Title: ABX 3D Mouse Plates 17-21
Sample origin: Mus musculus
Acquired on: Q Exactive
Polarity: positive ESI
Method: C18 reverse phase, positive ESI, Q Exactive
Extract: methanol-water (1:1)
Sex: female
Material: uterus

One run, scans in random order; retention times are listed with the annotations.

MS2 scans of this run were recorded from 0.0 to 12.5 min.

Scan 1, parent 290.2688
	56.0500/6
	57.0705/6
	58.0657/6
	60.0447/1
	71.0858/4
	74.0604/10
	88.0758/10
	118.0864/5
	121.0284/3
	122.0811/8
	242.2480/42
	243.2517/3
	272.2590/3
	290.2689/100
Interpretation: Ion formula C16H36NO3+; adduct and structure open. Likely class: Organonitrogen compounds. Estimated probability 0.99. Observed at 5.0 min.
Peak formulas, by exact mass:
m/z 290.2689 C16H36NO3+ precursor
m/z 272.2590 C16H34NO2+
m/z 242.2480 C15H32NO+
m/z 122.0811 C4H12NO3+
m/z 118.0864 C5H12NO2+
m/z 88.0758 C4H10NO+
m/z 74.0604 C3H8NO+
m/z 71.0858 C5H11+
m/z 58.0657 C3H8N+
m/z 57.0705 C4H9+
m/z 56.0500 C3H6N+

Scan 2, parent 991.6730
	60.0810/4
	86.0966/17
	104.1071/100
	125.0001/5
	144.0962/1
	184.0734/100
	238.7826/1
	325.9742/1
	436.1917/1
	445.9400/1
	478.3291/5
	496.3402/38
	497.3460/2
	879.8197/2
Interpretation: Ion formula C48H101N2O14P2+; adduct and structure open. Likely class: Glycerophospholipids. Estimated probability 0.98. Observed at 6.2 min.
Peak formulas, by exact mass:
m/z 496.3402 C24H51NO7P+
m/z 478.3291 C24H49NO6P+
m/z 184.0734 C5H15NO4P+
m/z 125.0001 C2H6O4P+
m/z 104.1071 C5H14NO+
m/z 86.0966 C5H12N+

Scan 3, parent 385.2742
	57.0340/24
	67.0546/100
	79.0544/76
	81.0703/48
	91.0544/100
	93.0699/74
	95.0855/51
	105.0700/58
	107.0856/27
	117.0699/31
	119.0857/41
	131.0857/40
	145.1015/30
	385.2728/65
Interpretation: Ion formula C25H37O3+; adduct and structure open. Estimated probability 0.99. Observed at 5.9 min.
Peak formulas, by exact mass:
m/z 385.2728 C25H37O3+ precursor
m/z 145.1015 C11H13+
m/z 131.0857 C10H11+
m/z 119.0857 C9H11+
m/z 117.0699 C9H9+
m/z 107.0856 C8H11+
m/z 105.0700 C8H9+
m/z 95.0855 C7H11+
m/z 93.0699 C7H9+
m/z 91.0544 C7H7+
m/z 81.0703 C6H9+
m/z 79.0544 C6H7+
m/z 67.0546 C5H7+
m/z 57.0340 C3H5O+

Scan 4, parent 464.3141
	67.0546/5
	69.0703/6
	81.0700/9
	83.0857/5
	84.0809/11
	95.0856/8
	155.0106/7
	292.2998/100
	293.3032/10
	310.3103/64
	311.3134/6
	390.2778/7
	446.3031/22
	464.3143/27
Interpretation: Ion C23H47NO6P+, likely [M+H]+ of C23H46NO6P; structure open. Likely class: Glycerophospholipids. Estimated probability 0.98. Observed at 6.5 min.
Peak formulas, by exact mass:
m/z 464.3143 C23H47NO6P+ precursor
m/z 446.3031 C23H45NO5P+
m/z 390.2778 C20H41NO4P+
m/z 310.3103 C20H40NO+
m/z 292.2998 C20H38N+
m/z 155.0106 C3H8O5P+
m/z 95.0856 C7H11+
m/z 84.0809 C5H10N+
m/z 83.0857 C6H11+
m/z 81.0700 C6H9+
m/z 69.0703 C5H9+
m/z 67.0546 C5H7+
Ranked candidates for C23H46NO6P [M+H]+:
CCCCCC=CCC=CCCCCCCCCNCCOP(=O)(O)OCC(O)CO (in silico), p=0.13
not listed, p=0.87

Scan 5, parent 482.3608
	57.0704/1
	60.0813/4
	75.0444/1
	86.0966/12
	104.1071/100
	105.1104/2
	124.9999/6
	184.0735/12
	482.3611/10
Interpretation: Lipid LPC O-16:0 (C24H52NO6P, [M+H]+), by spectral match. (ether lysophosphatidylcholine). Observed at 6.4 min.
Peak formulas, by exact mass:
m/z 482.3611 C24H53NO6P+ precursor
m/z 184.0735 C5H15NO4P+
m/z 124.9999 C2H6O4P+
m/z 104.1071 C5H14NO+
m/z 86.0966 C5H12N+
m/z 75.0444 C3H7O2+
m/z 60.0813 C3H10N+
m/z 57.0704 C4H9+

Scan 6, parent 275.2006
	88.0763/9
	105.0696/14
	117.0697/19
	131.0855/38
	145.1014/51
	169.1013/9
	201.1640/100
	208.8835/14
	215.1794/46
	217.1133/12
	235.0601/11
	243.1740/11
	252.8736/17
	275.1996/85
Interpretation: Ion formula C18H27O2+; adduct and structure open. Estimated probability 0.99. Observed at 5.9 min.
Peak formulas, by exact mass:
m/z 275.1996 C18H27O2+ precursor
m/z 243.1740 C17H23O+
m/z 215.1794 C16H23+
m/z 201.1640 C15H21+
m/z 145.1014 C11H13+
m/z 131.0855 C10H11+
m/z 117.0697 C9H9+
m/z 105.0696 C8H9+

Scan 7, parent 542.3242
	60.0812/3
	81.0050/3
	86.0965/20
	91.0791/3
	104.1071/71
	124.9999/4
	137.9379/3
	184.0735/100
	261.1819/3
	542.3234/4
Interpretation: lysophosphatidylcholine; LPC 20:5; C28H48NO7P; [M+H]+. The chain is known only by its carbons and double bonds. Observed at 5.2 min.
Peak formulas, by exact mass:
m/z 542.3234 C28H49NO7P+ precursor
m/z 184.0735 C5H15NO4P+
m/z 124.9999 C2H6O4P+
m/z 104.1071 C5H14NO+
m/z 86.0965 C5H12N+

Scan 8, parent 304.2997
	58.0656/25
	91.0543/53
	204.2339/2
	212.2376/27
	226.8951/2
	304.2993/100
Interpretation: [M]+ of C21H38N: Benzododecinium, CCCCCCCCCCCC[N+](C)(C)Cc1ccccc1, or an isomer much like it. Likely class: Benzene and substituted derivatives. Estimated probability 0.97. Observed at 6.2 min.
Peak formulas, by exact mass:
m/z 304.2993 C21H38N+ precursor
m/z 212.2376 C14H30N+
m/z 91.0543 C7H7+
m/z 58.0656 C3H8N+
Ranked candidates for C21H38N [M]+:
Benzododecinium, CCCCCCCCCCCC[N+](C)(C)Cc1ccccc1, p=0.97
not listed, p=0.03

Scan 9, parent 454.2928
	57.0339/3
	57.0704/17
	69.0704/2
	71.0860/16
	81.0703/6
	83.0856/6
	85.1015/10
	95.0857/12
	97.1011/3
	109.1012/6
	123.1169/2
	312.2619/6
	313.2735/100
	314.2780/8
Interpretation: LPE 16:0, C21H44NO7P, [M+H]+; lysophosphatidylethanolamine by its class-specific fragments. Observed at 6.1 min.
Peak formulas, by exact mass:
m/z 313.2735 C19H37O3+
m/z 109.1012 C8H13+
m/z 95.0857 C7H11+
m/z 85.1015 C6H13+
m/z 83.0856 C6H11+
m/z 81.0703 C6H9+
m/z 71.0860 C5H11+
m/z 57.0704 C4H9+

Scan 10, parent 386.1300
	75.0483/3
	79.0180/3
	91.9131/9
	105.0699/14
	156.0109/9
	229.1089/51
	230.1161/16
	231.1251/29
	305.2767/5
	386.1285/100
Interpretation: Ion C18H20N5O3S+, likely [M+H]+ of C18H19N5O3S; structure open. Estimated probability 0.94. Observed at 5.1 min.
Peak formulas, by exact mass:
m/z 386.1285 C18H20N5O3S+ precursor
m/z 231.1251 C12H15N4O+
m/z 230.1161 C12H14N4O+•
m/z 229.1089 C12H13N4O+
m/z 156.0109 C6H6NO2S+
m/z 105.0699 C8H9+
m/z 79.0180 C5H3O+

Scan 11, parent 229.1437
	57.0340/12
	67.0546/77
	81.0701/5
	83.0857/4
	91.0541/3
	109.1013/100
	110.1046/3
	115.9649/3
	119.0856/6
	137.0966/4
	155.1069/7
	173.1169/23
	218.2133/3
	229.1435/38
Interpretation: Ion C12H21O4+, likely [M+H]+ of C12H20O4; structure open. Estimated probability 0.98. Observed at 6.1 min.
Peak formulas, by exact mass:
m/z 229.1435 C12H21O4+ precursor
m/z 173.1169 C9H17O3+
m/z 155.1069 C9H15O2+
m/z 119.0856 C9H11+
m/z 109.1013 C8H13+
m/z 83.0857 C6H11+
m/z 81.0701 C6H9+
m/z 67.0546 C5H7+
m/z 57.0340 C3H5O+

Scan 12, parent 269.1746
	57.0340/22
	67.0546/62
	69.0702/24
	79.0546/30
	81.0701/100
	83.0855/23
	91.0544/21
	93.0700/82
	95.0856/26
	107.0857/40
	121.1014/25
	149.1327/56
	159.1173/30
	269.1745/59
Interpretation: Ion formula C15H25O4+; adduct and structure open. Estimated probability 1.00. Observed at 6.0 min.
Peak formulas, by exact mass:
m/z 269.1745 C15H25O4+ precursor
m/z 159.1173 C12H15+
m/z 149.1327 C11H17+
m/z 121.1014 C9H13+
m/z 107.0857 C8H11+
m/z 95.0856 C7H11+
m/z 93.0700 C7H9+
m/z 91.0544 C7H7+
m/z 83.0855 C6H11+
m/z 81.0701 C6H9+
m/z 79.0546 C6H7+
m/z 69.0702 C5H9+
m/z 67.0546 C5H7+
m/z 57.0340 C3H5O+

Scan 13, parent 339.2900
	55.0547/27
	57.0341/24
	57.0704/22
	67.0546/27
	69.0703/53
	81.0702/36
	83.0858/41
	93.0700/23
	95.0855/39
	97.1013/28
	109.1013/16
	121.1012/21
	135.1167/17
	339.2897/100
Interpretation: Ion C21H39O3+, likely [M+H-H2O]+ of C21H40O4; structure open. Likely class: Glycerolipids. Estimated probability 0.98. Observed at 6.2 min.
Peak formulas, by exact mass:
m/z 339.2897 C21H39O3+ precursor
m/z 135.1167 C10H15+
m/z 121.1012 C9H13+
m/z 109.1013 C8H13+
m/z 97.1013 C7H13+
m/z 95.0855 C7H11+
m/z 93.0700 C7H9+
m/z 83.0858 C6H11+
m/z 81.0702 C6H9+
m/z 69.0703 C5H9+
m/z 67.0546 C5H7+
m/z 57.0704 C4H9+
m/z 57.0341 C3H5O+
m/z 55.0547 C4H7+

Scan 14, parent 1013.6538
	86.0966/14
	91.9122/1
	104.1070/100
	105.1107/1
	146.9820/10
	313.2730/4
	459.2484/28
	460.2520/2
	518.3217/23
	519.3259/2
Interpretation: Ion formula C48H100N2NaO14P2+; adduct and structure open. Likely class: Glycerophospholipids. Estimated probability 0.99. Observed at 6.2 min.
Peak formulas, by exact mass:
m/z 518.3217 C24H50NNaO7P+
m/z 313.2730 C19H37O3+
m/z 146.9820 C2H5NaO4P+
m/z 104.1070 C5H14NO+
m/z 86.0966 C5H12N+

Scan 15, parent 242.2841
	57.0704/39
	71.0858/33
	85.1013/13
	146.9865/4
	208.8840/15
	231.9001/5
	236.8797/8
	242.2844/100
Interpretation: Ion formula C16H36N+; adduct and structure open. Likely class: Organonitrogen compounds. Estimated probability 1.00. Observed at 5.6 min.
Peak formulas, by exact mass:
m/z 242.2844 C16H36N+ precursor
m/z 85.1013 C6H13+
m/z 71.0858 C5H11+
m/z 57.0704 C4H9+

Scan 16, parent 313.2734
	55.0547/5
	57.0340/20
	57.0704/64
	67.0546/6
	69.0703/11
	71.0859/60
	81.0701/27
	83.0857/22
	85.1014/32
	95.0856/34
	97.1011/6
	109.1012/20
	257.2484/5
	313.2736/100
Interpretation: Ion formula C19H37O3+; adduct and structure open. Likely class: Glycerolipids. Possibly formed in the source. Estimated probability 1.00. Observed at 6.1 min.
Peak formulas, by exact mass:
m/z 313.2736 C19H37O3+ precursor
m/z 257.2484 C16H33O2+
m/z 109.1012 C8H13+
m/z 97.1011 C7H13+
m/z 95.0856 C7H11+
m/z 85.1014 C6H13+
m/z 83.0857 C6H11+
m/z 81.0701 C6H9+
m/z 71.0859 C5H11+
m/z 69.0703 C5H9+
m/z 67.0546 C5H7+
m/z 57.0704 C4H9+
m/z 57.0340 C3H5O+
m/z 55.0547 C4H7+

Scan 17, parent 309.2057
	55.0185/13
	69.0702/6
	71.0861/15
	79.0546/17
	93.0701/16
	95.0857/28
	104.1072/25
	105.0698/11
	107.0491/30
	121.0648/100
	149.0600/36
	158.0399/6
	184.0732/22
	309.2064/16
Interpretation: Best ion formula, uncertain: C18H29O4+. Another ion of the same compound would help confirm this. Estimated probability 0.62. Observed at 6.3 min.
Peak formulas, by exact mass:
m/z 309.2064 C18H29O4+ precursor
m/z 184.0732 C9H12O4+•
m/z 149.0600 C9H9O2+
m/z 121.0648 C8H9O+
m/z 107.0491 C7H7O+
m/z 105.0698 C8H9+
m/z 95.0857 C7H11+
m/z 93.0701 C7H9+
m/z 79.0546 C6H7+
m/z 71.0861 C5H11+
m/z 69.0702 C5H9+
m/z 55.0185 C3H3O+

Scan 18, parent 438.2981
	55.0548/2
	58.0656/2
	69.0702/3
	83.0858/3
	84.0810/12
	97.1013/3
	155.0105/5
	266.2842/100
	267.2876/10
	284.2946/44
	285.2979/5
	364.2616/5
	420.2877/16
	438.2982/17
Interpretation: [M+H]+ of LPE O-16:1, C21H44NO6P; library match, given at the level the spectrum supports. Class: ether lysophosphatidylethanolamine. Observed at 6.4 min.
Peak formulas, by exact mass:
m/z 438.2982 C21H45NO6P+ precursor
m/z 420.2877 C21H43NO5P+
m/z 364.2616 C18H39NO4P+
m/z 284.2946 C18H38NO+
m/z 266.2842 C18H36N+
m/z 155.0105 C3H8O5P+
m/z 97.1013 C7H13+
m/z 84.0810 C5H10N+
m/z 83.0858 C6H11+

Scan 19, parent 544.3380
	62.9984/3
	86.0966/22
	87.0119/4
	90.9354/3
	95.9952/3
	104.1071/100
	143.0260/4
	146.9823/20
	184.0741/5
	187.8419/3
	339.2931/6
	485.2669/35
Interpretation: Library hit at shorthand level: LPC 18:1 | C26H52NO7P | [M+Na]+. The chain is known only by its carbons and double bonds. Class: lysophosphatidylcholine. Observed at 6.4 min.
Peak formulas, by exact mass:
m/z 146.9823 C2H5NaO4P+
m/z 104.1071 C5H14NO+
m/z 86.0966 C5H12N+

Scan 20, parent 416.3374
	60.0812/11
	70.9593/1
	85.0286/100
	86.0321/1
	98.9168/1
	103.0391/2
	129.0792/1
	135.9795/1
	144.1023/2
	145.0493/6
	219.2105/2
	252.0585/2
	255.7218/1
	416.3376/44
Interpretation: [M+H]+ of CAR 16:0;O, C23H45NO5 (rule-based lipid annotation). The places of the oxygens and of any double bond are not determined. Observed at 5.9 min.
Peak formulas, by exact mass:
m/z 416.3376 C23H46NO5+ precursor
m/z 145.0493 C6H9O4+
m/z 85.0286 C4H5O2+
m/z 60.0812 C3H10N+

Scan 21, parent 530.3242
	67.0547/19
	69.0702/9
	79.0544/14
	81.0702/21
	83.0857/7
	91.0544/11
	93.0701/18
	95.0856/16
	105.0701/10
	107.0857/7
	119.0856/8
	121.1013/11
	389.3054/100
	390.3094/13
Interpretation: LPE 22:4, C27H48NO7P, [M+H]+; lysophosphatidylethanolamine by its class-specific fragments. The chain is known only by its carbons and double bonds. Observed at 6.4 min.
Peak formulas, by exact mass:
m/z 389.3054 C25H41O3+
m/z 121.1013 C9H13+
m/z 119.0856 C9H11+
m/z 107.0857 C8H11+
m/z 105.0701 C8H9+
m/z 95.0856 C7H11+
m/z 93.0701 C7H9+
m/z 91.0544 C7H7+
m/z 83.0857 C6H11+
m/z 81.0702 C6H9+
m/z 79.0544 C6H7+
m/z 69.0702 C5H9+
m/z 67.0547 C5H7+

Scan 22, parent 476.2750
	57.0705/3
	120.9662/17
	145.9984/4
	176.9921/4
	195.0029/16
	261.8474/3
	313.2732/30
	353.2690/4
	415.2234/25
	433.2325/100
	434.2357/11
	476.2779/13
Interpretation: C21H44NO7P, seen as [M+Na]+: LPE 16:0. The spectrum gives chain length, not branching or attachment site. Compound class: lysophosphatidylethanolamine. Observed at 6.2 min.
Peak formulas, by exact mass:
m/z 476.2779 C21H44NNaO7P+ precursor
m/z 433.2325 C19H39NaO7P+
m/z 415.2234 C19H37NaO6P+
m/z 313.2732 C19H37O3+
m/z 195.0029 C3H9NaO6P+
m/z 176.9921 C3H7NaO5P+
m/z 145.9984 C2H6NNaO3P+

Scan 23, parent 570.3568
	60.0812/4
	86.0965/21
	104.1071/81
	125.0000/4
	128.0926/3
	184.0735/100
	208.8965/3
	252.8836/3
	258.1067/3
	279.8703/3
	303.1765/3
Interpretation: Lipid: LPC 22:5 (C30H52NO7P, [M+H]+). Observed at 6.3 min.
Peak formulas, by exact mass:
m/z 184.0735 C5H15NO4P+
m/z 104.1071 C5H14NO+
m/z 86.0965 C5H12N+
m/z 60.0812 C3H10N+

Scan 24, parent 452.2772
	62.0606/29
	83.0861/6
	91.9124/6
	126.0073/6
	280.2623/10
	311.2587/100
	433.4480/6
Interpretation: Fragments are those of a lysophosphatidylethanolamine. Mass fits LPE 16:1, C21H42NO7P, as [M+H]+. Observed at 5.8 min.
Peak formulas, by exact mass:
m/z 311.2587 C19H35O3+
m/z 83.0861 C6H11+
m/z 62.0606 C2H8NO+

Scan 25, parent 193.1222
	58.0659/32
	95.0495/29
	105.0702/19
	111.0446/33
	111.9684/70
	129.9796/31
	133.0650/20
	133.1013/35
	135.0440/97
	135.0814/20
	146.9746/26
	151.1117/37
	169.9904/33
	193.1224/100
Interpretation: Ion formula C12H17O2+; adduct and structure open. Estimated probability 0.99. Observed at 5.1 min.
Peak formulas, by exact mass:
m/z 193.1224 C12H17O2+ precursor
m/z 151.1117 C10H15O+
m/z 135.0814 C9H11O+
m/z 135.0440 C8H7O2+
m/z 133.1013 C10H13+
m/z 133.0650 C9H9O+
m/z 111.0446 C6H7O2+
m/z 105.0702 C8H9+
m/z 95.0495 C6H7O+

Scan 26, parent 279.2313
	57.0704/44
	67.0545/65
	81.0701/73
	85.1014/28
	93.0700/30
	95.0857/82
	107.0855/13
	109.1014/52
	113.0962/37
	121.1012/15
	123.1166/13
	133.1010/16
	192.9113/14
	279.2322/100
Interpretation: Ion formula C18H31O2+; adduct and structure open. Likely class: Fatty Acyls. Estimated probability 1.00. Observed at 5.1 min.
Peak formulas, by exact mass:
m/z 279.2322 C18H31O2+ precursor
m/z 133.1010 C10H13+
m/z 123.1166 C9H15+
m/z 121.1012 C9H13+
m/z 113.0962 C7H13O+
m/z 109.1014 C8H13+
m/z 107.0855 C8H11+
m/z 95.0857 C7H11+
m/z 93.0700 C7H9+
m/z 85.1014 C6H13+
m/z 81.0701 C6H9+
m/z 67.0545 C5H7+
m/z 57.0704 C4H9+

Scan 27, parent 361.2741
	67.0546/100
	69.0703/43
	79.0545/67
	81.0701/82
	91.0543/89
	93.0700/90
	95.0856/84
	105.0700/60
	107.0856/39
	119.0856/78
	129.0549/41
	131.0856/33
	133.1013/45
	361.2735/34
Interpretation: Ion formula C23H37O3+; adduct and structure open. Estimated probability 1.00. Observed at 5.9 min.
Peak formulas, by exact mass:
m/z 361.2735 C23H37O3+ precursor
m/z 133.1013 C10H13+
m/z 131.0856 C10H11+
m/z 129.0549 C6H9O3+
m/z 119.0856 C9H11+
m/z 107.0856 C8H11+
m/z 105.0700 C8H9+
m/z 95.0856 C7H11+
m/z 93.0700 C7H9+
m/z 91.0543 C7H7+
m/z 81.0701 C6H9+
m/z 79.0545 C6H7+
m/z 69.0703 C5H9+
m/z 67.0546 C5H7+

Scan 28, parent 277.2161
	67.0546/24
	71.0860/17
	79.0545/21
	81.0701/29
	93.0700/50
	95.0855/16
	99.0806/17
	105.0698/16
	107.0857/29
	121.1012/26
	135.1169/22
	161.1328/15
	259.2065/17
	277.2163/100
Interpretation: Ion formula C18H29O2+; adduct and structure open. Likely class: Fatty Acyls. Estimated probability 1.00. Observed at 6.4 min.
Peak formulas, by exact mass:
m/z 277.2163 C18H29O2+ precursor
m/z 259.2065 C18H27O+
m/z 161.1328 C12H17+
m/z 135.1169 C10H15+
m/z 121.1012 C9H13+
m/z 107.0857 C8H11+
m/z 105.0698 C8H9+
m/z 99.0806 C6H11O+
m/z 95.0855 C7H11+
m/z 93.0700 C7H9+
m/z 81.0701 C6H9+
m/z 79.0545 C6H7+
m/z 71.0860 C5H11+
m/z 67.0546 C5H7+

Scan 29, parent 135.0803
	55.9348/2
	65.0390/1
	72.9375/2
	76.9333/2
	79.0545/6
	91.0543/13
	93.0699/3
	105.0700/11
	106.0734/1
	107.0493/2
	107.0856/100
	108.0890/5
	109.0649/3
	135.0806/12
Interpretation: Ion formula C9H11O+; adduct and structure open. Likely class: Benzene and substituted derivatives. Estimated probability 1.00. Observed at 5.5 min.
Peak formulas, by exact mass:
m/z 135.0806 C9H11O+ precursor
m/z 107.0856 C8H11+
m/z 105.0700 C8H9+
m/z 91.0543 C7H7+
m/z 79.0545 C6H7+

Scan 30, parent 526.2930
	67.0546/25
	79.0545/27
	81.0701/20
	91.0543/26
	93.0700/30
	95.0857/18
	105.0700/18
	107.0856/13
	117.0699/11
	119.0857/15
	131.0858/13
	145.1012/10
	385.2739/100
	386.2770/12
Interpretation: lysophosphatidylethanolamine; LPE 22:6; C27H44NO7P; [M+H]+. Observed at 5.9 min.
Peak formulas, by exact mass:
m/z 385.2739 C25H37O3+
m/z 145.1012 C11H13+
m/z 131.0858 C10H11+
m/z 119.0857 C9H11+
m/z 117.0699 C9H9+
m/z 107.0856 C8H11+
m/z 105.0700 C8H9+
m/z 95.0857 C7H11+
m/z 93.0700 C7H9+
m/z 91.0543 C7H7+
m/z 81.0701 C6H9+
m/z 79.0545 C6H7+
m/z 67.0546 C5H7+
